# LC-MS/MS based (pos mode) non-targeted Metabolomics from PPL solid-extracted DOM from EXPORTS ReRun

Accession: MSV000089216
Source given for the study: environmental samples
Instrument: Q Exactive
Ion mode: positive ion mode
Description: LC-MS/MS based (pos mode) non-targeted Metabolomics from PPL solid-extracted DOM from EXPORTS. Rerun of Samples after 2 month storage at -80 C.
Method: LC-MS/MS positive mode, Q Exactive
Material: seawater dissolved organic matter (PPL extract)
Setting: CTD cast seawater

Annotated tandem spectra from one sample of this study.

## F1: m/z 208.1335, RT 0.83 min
52.0321	11
128.0193	13
146.0965	11	C10H12N+
150.0904	10
162.0911	12	C10H12NO+
162.1277	14	C11H16N+
164.1070	20	C10H14NO+
190.0850	11
190.1229	66	C12H16NO+
208.1329	999	precursor
Result: The ion is C12H18NO2+. Confidence 0.97.

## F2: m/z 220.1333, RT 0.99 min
64.0162	39
84.0445	44	C4H6NO+
88.0757	44	C4H10NO+
110.0599	34	C6H8NO+
111.0439	46	C6H7O2+
126.0553	53	C6H8NO2+
128.0710	54	C6H10NO2+
170.0812	34
202.1219	37
220.1325	999	precursor
Result: Tentative composition C13H18NO2+. Confidence 0.86.

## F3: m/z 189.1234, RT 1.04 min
58.0658	999	C3H8N+
59.0498	67	C3H7O+
144.1019	895	C7H14NO2+
172.0967	246	C8H14NO3+
Result: The ion is C8H17N2O3+. Class: Carboxylic acids and derivatives. Confidence 1.00.

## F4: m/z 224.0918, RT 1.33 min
106.0652	82	C7H8N+
134.0599	124	C8H8NO+
152.0706	962	C8H10NO2+
155.9742	152
177.9559	105
178.0855	135
180.0657	999	C9H10NO3+
180.1019	81	C10H14NO2+
206.0813	156	C11H12NO3+
224.0892	234
Result: The ion is C11H14NO4+. Confidence 1.00.

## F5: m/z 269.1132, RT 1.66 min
107.0856	299	C8H11+
135.0799	202	C9H11O+
177.0537	210
178.0857	366	C10H12NO2+
206.0806	288	C11H12NO3+
223.1080	337	C11H15N2O3+
251.1026	636	C12H15N2O4+
251.1376	227
252.0869	198	C12H14NO5+
269.1124	999	precursor
Result: The ion is C12H17N2O5+. Confidence 0.98.
Possible structures for C12H16N2O5 [M+H]+ (probability): C=CCC1(C(C)CCC(=O)O)C(=O)NC(=O)NC1=O, p=0.15; C=CCC1(CCCCC(=O)O)C(=O)NC(=O)NC1=O, p=0.14; none of these, p=0.71

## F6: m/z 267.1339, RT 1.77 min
124.0756	102	C7H10NO+
147.0800	96	C10H11O+
175.0756	87	C11H11O2+
221.0935	106	C11H13N2O3+
221.1288	102	C12H17N2O2+
222.1124	89	C12H16NO3+
249.0875	133
249.1234	361	C13H17N2O3+
250.1065	112
267.1342	999	precursor
Result: The ion is C13H19N2O4+. Confidence 0.95.

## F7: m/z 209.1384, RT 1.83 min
59.0498	162	C3H7O+
89.0602	999	C4H9O2+
103.0756	36
107.0707	51	C4H11O3+
107.0859	33
133.0860	115	C6H13O3+
135.0804	45
151.0968	150	C6H15O4+
163.1234	37
191.1176	119
Result: Likely formula C9H20O5 ([M+H]+, ion C9H21O5+). Class: Organooxygen compounds. Confidence 0.98.
Possible structures for C9H20O5 [M+H]+ (probability): 2-[2-[2-(2-hydroxyethoxy)ethoxy]ethoxy]propan-1-ol, CC(CO)OCCOCCOCCO (in silico), p=0.05; 1-[2-[2-(2-hydroxyethoxy)ethoxy]ethoxy]propan-1-ol, CCC(O)OCCOCCOCCO, p=0.05; 3-[2-[2-(2-hydroxyethoxy)ethoxy]ethoxy]propan-1-ol, OCCCOCCOCCOCCO (in silico), p=0.03; none of these, p=0.87

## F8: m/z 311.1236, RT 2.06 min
74.0970	344	C4H12N+
124.0756	404	C7H10NO+
138.0549	999	C7H8NO2+
156.0651	315	C7H10NO3+
218.2510	350
265.1167	303
266.1027	243	C13H16NO5+
293.1126	669
293.1509	247
311.1237	654	precursor
Result: The ion is C14H19N2O6+. Confidence 0.97.

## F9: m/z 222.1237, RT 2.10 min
149.0838	112	C9H11NO+•
165.0785	92	C9H11NO2+•
176.1072	47
178.0853	91
180.1019	610	C10H14NO2+
204.1017	54
205.0974	75	C11H13N2O2+
206.0928	93	C10H12N3O2+
207.1005	55
222.1254	999	precursor
Result: The ion is C11H16N3O2+. Confidence 0.96.

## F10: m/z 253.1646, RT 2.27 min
59.0499	191	C3H7O+
89.0602	999	C4H9O2+
119.0852	46	C9H11+
133.0861	213	C6H13O3+
137.0964	44	C9H13O+
195.1228	75	C8H19O5+
207.1126	63
208.0961	61
219.1366	58
235.1070	70
Result: Likely formula C11H24O6 ([M+H]+, ion C11H25O6+). Class: Organooxygen compounds. Confidence 0.98.
Possible structures for C11H24O6 [M+H]+ (probability): CC(CO)OCCOCCOCCOCCO (in silico), p=0.07; OCCCOCCOCCOCCOCCO (in silico), p=0.03; none of these, p=0.90

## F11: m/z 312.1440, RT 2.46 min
57.0705	100	C4H9+
74.0970	999	C4H12N+
159.1168	120	C12H15+
205.1223	804	C13H17O2+
220.0970	124	C12H14NO3+
248.0922	169	C13H14NO4+
248.1278	98	C14H18NO3+
266.1012	102
294.0960	166
312.1479	161	precursor
Result: The ion is C15H22NO6+. Confidence 0.99.
Possible structures for C15H21NO6 [M+H]+ (probability): Domoic acid, CC(=CC=CC(C)C(=O)O)C1CNC(C(=O)O)C1CC(=O)O, p=0.09; CC(C)CC(NC(Cc1ccc(O)c(O)c1)C(=O)O)C(=O)O, p=0.06; O=C(O)CC(C(=O)O)N(C(=O)C1CCCCC1)C(=O)C1CC1 (in silico), p=0.03; none of these, p=0.82

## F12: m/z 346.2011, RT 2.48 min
57.0705	43	C4H9+
74.0970	341	C4H12N+
178.0868	21	C10H12NO2+
219.1012	22	C13H15O3+
248.1646	107	C15H22NO2+
311.0729	26
311.1129	29
328.1223	26
328.1628	22
346.2027	999	precursor
Result: The ion is C20H28NO4+. Confidence 0.93.

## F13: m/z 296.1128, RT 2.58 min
74.0969	535	C4H12N+
190.0854	170
204.1015	207	C12H14NO2+
206.1174	210	C12H16NO2+
224.1275	185
232.0972	192	C13H14NO3+
250.1072	999	C13H16NO4+
278.1023	416	C14H16NO5+
278.1394	211
296.1134	380	precursor
Result: The ion is C14H18NO6+. Confidence 1.00.

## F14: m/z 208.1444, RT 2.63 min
122.0602	55	C7H8NO+
123.0681	179	C7H9NO+•
139.0865	140	C7H11N2O+
140.0703	53
162.0546	66
164.1071	225	C10H14NO+
181.1334	73	C10H17N2O+
190.0859	45
191.1182	132	C11H15N2O+
208.1451	999	precursor
Result: The ion is C11H18N3O+. Confidence 0.94.

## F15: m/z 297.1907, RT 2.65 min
59.0499	148	C3H7O+
89.0602	999	C4H9O2+
133.0862	307	C6H13O3+
159.0806	93	C11H11O+
163.0750	142	C10H11O2+
177.0911	102
191.0701	92
233.0811	95
279.1330	123
297.1863	208
Result: The ion is C13H29O7+. Confidence 0.95.
Possible structures for C13H28O7 [M+H]+ (probability): hexaethylene glycol monomethyl ether, COCCOCCOCCOCCOCCOCCO, p=0.20; CC(O)COCCOCCOCCOCCOCCO, p=0.03; COCCOCCOCCOCCOCOCCOC, p=0.03; none of these, p=0.74

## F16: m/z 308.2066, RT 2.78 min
57.0705	108	C4H9+
74.0970	999	C4H12N+
216.1023	63
218.1164	53
218.8324	149
235.1161	62
248.0929	66
262.1083	130
290.1019	119
290.1390	117
Result: The ion is C14H30NO6+. Another ion of the same compound would help confirm this. Confidence 0.95.

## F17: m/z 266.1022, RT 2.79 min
176.1068	93	C11H14NO+
194.1168	108
202.0857	233	C12H12NO2+
204.1746	113
220.0973	192	C12H14NO3+
230.0814	374	C13H12NO3+
238.1075	471	C12H16NO4+
248.0918	360	C13H14NO4+
248.1279	169
266.1021	999	precursor
Result: The ion is C13H16NO5+. Confidence 0.99.

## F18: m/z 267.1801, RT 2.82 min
57.0342	67	C3H5O+
59.0498	694	C3H7O+
89.0602	999	C4H9O2+
133.0860	417	C6H13O3+
147.0804	71
151.0970	99	C6H15O4+
175.0752	75
218.7472	92
222.1134	76
249.1223	71
Result: Likely formula C12H26O6 ([M+H]+, ion C12H27O6+). Confidence 0.98.

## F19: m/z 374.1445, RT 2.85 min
57.0706	88	C4H9+
74.0970	999	C4H12N+
83.0496	36
247.0962	42	C14H15O4+
275.0913	56	C15H15O5+
293.1011	101
311.1113	54
321.0972	48	C16H17O7+
339.1057	63
357.1154	48
Result: The ion is C16H24NO9+. Another ion of the same compound would help confirm this. Confidence 0.91.

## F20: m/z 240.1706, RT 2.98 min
58.0658	999	C3H8N+
86.0605	147	C4H8NO+
95.0859	238	C7H11+
103.0869	219	C4H11N2O+
110.0967	122	C7H12N+
128.1072	99	C7H14NO+
138.0913	335	C8H12NO+
155.1179	450	C8H15N2O+
195.1491	349	C11H19N2O+
240.1709	269	precursor
Result: The ion is C12H22N3O2+. Confidence 0.94.
